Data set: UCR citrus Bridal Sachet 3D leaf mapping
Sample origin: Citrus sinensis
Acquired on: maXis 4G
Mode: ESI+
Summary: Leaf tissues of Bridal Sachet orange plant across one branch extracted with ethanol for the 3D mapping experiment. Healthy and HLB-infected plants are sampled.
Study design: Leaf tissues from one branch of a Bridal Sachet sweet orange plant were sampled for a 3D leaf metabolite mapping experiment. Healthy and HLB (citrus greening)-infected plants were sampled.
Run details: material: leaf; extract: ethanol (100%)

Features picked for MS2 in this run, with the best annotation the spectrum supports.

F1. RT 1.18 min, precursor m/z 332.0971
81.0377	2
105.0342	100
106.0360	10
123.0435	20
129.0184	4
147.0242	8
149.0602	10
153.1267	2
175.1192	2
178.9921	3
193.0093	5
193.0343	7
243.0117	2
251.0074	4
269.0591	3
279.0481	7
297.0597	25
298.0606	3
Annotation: Likely formula C13H14O9 ([M+NH4]+, ion C13H18NO9+).
Peaks: 105.0342 C7H5O+ | 123.0435 C7H7O2+ | 149.0602 C9H9O2+ | 193.0343 C6H9O7+ | 279.0481 C13H11O7+ (loss of 2 H2O + NH3) | 297.0597 C13H13O8+ (loss of H2O + NH3)
Ranked candidates for C13H14O9 [M+NH4]+: 2-benzoyloxy-3,4,5-trihydroxyhexanedioic acid, O=C(OC(C(=O)O)C(O)C(O)C(O)C(=O)O)c1ccccc1: 0.50 | O=C(OC(C(O)C(=O)O)C(O)C(O)C(=O)O)c1ccccc1 (in silico): 0.04 | not listed: 0.46

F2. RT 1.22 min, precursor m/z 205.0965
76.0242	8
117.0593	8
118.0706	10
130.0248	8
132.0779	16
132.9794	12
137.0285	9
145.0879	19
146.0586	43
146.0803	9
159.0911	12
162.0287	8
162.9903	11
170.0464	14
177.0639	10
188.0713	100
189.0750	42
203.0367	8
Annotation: Likely formula C11H12N2O2 ([M+H]+, ion C11H13N2O2+).
Peaks: 146.0586 C9H8NO+ (loss of C2H5NO) | 159.0911 C10H11N2+ (loss of CH2O2) | 177.0639 C9H9N2O2+ (loss of C2H4) | 188.0713 C11H10NO2+ (loss of NH3)
Ranked candidates for C11H12N2O2 [M+H]+: Tryptophan, NC(Cc1c[nH]c2ccccc12)C(=O)O: 0.21 | not listed: 0.79

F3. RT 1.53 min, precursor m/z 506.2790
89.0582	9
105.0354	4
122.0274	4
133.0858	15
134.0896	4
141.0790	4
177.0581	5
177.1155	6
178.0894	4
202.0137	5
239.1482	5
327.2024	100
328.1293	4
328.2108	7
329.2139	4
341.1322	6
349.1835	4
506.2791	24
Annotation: Composition C20H44NO13+; not identified further.
Peaks: 89.0582 C4H9O2+ | 133.0858 C6H13O3+ | 239.1482 C10H23O6+ | 328.2108 C17H30NO5+ | 506.2791 C20H44NO13+ precursor

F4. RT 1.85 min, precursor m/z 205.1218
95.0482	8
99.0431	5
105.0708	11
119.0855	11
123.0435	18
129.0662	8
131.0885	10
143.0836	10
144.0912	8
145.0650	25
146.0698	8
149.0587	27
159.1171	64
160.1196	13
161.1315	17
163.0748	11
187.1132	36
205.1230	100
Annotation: Composition C13H17O2+; not identified further.
Peaks: 95.0482 C6H7O+ | 99.0431 C5H7O2+ | 105.0708 C8H9+ | 119.0855 C9H11+ (loss of C4H6O2) | 123.0435 C7H7O2+ (loss of C6H10) | 143.0836 C11H11+ (loss of C2H6O2) | 145.0650 C10H9O+ (loss of C3H8O) | 149.0587 C9H9O2+ (loss of C4H8) | 159.1171 C12H15+ (loss of CH2O2) | 161.1315 C12H17+ (loss of CO2) | 163.0748 C10H11O2+ (loss of C3H6) | 205.1230 C13H17O2+ precursor

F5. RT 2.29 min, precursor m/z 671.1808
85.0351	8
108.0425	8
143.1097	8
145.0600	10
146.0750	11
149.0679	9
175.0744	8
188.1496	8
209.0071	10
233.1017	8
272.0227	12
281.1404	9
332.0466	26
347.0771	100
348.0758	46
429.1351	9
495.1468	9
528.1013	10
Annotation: Composition C29H35O18+; not identified further. Likely class: Flavonoids.
Peaks: 175.0744 C11H11O2+ | 209.0071 C9H5O6+ | 233.1017 C10H17O6+ | 347.0771 C17H15O8+ | 495.1468 C23H27O12+

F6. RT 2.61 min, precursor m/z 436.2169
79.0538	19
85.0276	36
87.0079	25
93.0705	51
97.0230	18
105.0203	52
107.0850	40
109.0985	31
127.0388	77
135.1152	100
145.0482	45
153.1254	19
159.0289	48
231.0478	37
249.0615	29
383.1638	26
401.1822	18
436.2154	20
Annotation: Composition C19H34NO10+; not identified further.
Peaks: 79.0538 C6H7+ | 85.0276 C4H5O2+ | 87.0079 C3H3O3+ | 93.0705 C7H9+ | 107.0850 C8H11+ | 127.0388 C6H7O3+ | 135.1152 C10H15+ | 145.0482 C6H9O4+ | 153.1254 C10H17O+ | 159.0289 C6H7O5+ | 231.0478 C9H11O7+ | 249.0615 C9H13O8+ | 401.1822 C19H29O9+ (loss of H2O + NH3) | 436.2154 C19H34NO10+ precursor

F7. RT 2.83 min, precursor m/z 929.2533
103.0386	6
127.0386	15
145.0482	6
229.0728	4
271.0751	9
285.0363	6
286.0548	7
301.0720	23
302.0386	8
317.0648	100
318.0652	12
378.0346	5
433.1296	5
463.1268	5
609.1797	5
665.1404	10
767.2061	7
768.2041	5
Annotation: Composition C40H49O25+; not identified further.
Peaks: 103.0386 C4H7O3+ | 127.0386 C6H7O3+ | 145.0482 C6H9O4+ | 271.0751 C19H11O2+ | 285.0363 C15H9O6+ | 301.0720 C16H13O6+ | 317.0648 C16H13O7+ | 665.1404 C22H33O23+

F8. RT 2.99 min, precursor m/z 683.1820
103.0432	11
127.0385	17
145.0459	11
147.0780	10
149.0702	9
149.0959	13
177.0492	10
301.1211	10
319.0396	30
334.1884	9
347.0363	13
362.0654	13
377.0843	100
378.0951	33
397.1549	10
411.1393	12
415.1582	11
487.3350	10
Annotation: Composition C30H35O18+; not identified further.
Peaks: 127.0385 C6H7O3+ | 149.0959 C10H13O+ | 301.1211 C21H17O2+ | 347.0363 C16H11O9+ | 377.0843 C18H17O9+ | 411.1393 C23H23O7+ | 415.1582 C19H27O10+

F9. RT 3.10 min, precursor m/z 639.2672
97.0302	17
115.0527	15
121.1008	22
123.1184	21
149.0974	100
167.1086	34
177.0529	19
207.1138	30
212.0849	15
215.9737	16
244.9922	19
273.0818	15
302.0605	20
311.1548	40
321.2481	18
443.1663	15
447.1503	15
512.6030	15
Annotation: Level 4: C35H37F3N2O6 | [M+H]+.
Peaks: 97.0302 C2H6FO3+ | 115.0527 C9H7+ | 149.0974 C7H14FO2+ | 167.1086 C7H16FO3+ | 212.0849 C14H11FN+

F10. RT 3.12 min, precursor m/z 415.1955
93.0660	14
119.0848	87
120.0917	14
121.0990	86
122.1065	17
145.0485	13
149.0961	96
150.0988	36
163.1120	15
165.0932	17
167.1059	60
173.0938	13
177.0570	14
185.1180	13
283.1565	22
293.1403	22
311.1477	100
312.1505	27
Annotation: Composition C20H31O9+; not identified further.
Peaks: 119.0848 C9H11+ | 145.0485 C6H9O4+ | 149.0961 C10H13O+ | 163.1120 C11H15O+ | 167.1059 C10H15O2+ | 173.0938 C12H13O+ | 185.1180 C10H17O3+ | 311.1477 C16H23O6+

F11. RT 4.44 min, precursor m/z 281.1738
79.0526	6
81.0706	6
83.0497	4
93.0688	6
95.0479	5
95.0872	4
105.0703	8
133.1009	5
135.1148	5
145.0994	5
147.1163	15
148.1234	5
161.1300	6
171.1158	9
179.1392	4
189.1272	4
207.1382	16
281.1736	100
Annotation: Composition C16H25O4+; not identified further.
Peaks: 79.0526 C6H7+ | 81.0706 C6H9+ | 83.0497 C5H7O+ | 93.0688 C7H9+ | 95.0479 C6H7O+ | 105.0703 C8H9+ | 133.1009 C10H13+ | 135.1148 C10H15+ | 145.0994 C11H13+ | 147.1163 C11H15+ | 171.1158 C13H15+ | 189.1272 C13H17O+ (loss of C3H8O3) | 207.1382 C13H19O2+ (loss of C3H6O2) | 281.1736 C16H25O4+ precursor

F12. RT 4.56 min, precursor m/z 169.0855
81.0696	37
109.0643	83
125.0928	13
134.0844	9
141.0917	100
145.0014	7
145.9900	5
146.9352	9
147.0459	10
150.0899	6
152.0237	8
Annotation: Composition C9H13O3+; not identified further.
Peaks: 81.0696 C6H9+ (loss of C3H4O3) | 109.0643 C7H9O+ (loss of C2H4O2) | 141.0917 C8H13O2+ (loss of CO)

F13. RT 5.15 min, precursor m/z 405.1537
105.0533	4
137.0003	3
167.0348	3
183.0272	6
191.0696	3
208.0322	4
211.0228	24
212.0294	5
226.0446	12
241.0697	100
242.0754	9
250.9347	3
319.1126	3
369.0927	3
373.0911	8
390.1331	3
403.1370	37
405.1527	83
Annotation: Likely formula C21H24O8 ([M+H]+, ion C21H25O8+).
Peaks: 105.0533 C4H9O3+ | 183.0272 C8H7O5+ | 211.0228 C9H7O6+ | 241.0697 C11H13O6+ | 405.1527 C21H25O8+ precursor
Ranked candidates for C21H24O8 [M+H]+: Citromitin, COc1ccc(C2CC(=O)c3c(OC)c(OC)c(OC)c(OC)c3O2)cc1OC: 0.41 | COc1c(C)cc(C2CC(=O)c3c(OC)c(OC)c(OC)c(OC)c3O2)cc1O: 0.05 | COc1ccc(C=CC(=O)c2c(O)c(OC)c(OC)c(OC)c2OC)cc1OC: 0.05 | not listed: 0.49

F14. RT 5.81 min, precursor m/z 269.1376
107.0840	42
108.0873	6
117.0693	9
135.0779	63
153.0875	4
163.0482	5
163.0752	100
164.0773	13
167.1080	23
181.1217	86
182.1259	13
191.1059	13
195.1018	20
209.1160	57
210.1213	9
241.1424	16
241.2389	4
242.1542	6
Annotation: Composition C14H21O5+; not identified further.
Peaks: 107.0840 C8H11+ | 117.0693 C9H9+ | 163.0752 C10H11O2+ | 181.1217 C11H17O2+ (loss of C3H4O3) | 191.1059 C12H15O2+ (loss of C2H6O3) | 195.1018 C11H15O3+ (loss of C3H6O2) | 209.1160 C12H17O3+ (loss of C2H4O2) | 241.1424 C13H21O4+ (loss of CO)

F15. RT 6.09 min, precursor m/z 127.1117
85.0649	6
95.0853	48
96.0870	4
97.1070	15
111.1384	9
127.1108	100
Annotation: Composition C8H15O+; not identified further.
Peaks: 85.0649 C5H9O+ (loss of C3H6) | 95.0853 C7H11+ (loss of CH4O) | 127.1108 C8H15O+ precursor

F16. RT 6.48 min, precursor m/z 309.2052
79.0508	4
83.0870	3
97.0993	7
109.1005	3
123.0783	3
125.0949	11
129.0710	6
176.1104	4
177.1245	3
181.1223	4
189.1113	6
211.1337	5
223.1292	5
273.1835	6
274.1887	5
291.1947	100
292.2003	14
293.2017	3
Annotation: Likely formula C18H28O4 ([M+H]+, ion C18H29O4+).
Peaks: 97.0993 C7H13+ | 125.0949 C8H13O+ | 181.1223 C11H17O2+ | 189.1113 C9H17O4+ | 211.1337 C12H19O3+ (loss of C6H10O) | 273.1835 C18H25O2+ (loss of 2 H2O) | 291.1947 C18H27O3+ (loss of H2O)

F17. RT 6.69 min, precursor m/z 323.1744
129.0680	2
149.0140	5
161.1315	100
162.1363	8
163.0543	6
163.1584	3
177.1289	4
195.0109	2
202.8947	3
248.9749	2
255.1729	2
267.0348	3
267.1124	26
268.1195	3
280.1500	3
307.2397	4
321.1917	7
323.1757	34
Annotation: Likely formula C20H22N2O2 ([M+H]+, ion C20H23N2O2+).
Peaks: 161.1315 C12H17+ | 163.0543 C13H7+ | 267.1124 C16H15N2O2+ (loss of C4H8) | 323.1757 C20H23N2O2+ precursor
Ranked candidates for C20H22N2O2 [M+H]+: 4-[2-(4-tert-butylphenyl)ethoxy]-1H-quinazolin-2-one, CC(C)(C)c1ccc(CCOc2nc(=O)[nH]c3ccccc23)cc1: 0.10 | CC(C)(C)c1ccc(CCOc2ncnc3cc(O)ccc23)cc1 (in silico): 0.05 | CC(C)(C)c1ccc(CCn2c(=O)[nH]c3ccccc3c2=O)cc1 (in silico): 0.03 | not listed: 0.82

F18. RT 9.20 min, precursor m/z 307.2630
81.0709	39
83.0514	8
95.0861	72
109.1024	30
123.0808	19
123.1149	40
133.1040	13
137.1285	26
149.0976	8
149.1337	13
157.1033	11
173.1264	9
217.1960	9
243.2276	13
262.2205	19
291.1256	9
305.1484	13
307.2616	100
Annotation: Composition C20H35O2+; not identified further.
Peaks: 81.0709 C6H9+ | 95.0861 C7H11+ | 123.0808 C8H11O+ | 123.1149 C9H15+ | 217.1960 C16H25+ (loss of C4H10O2) | 307.2616 C20H35O2+ precursor
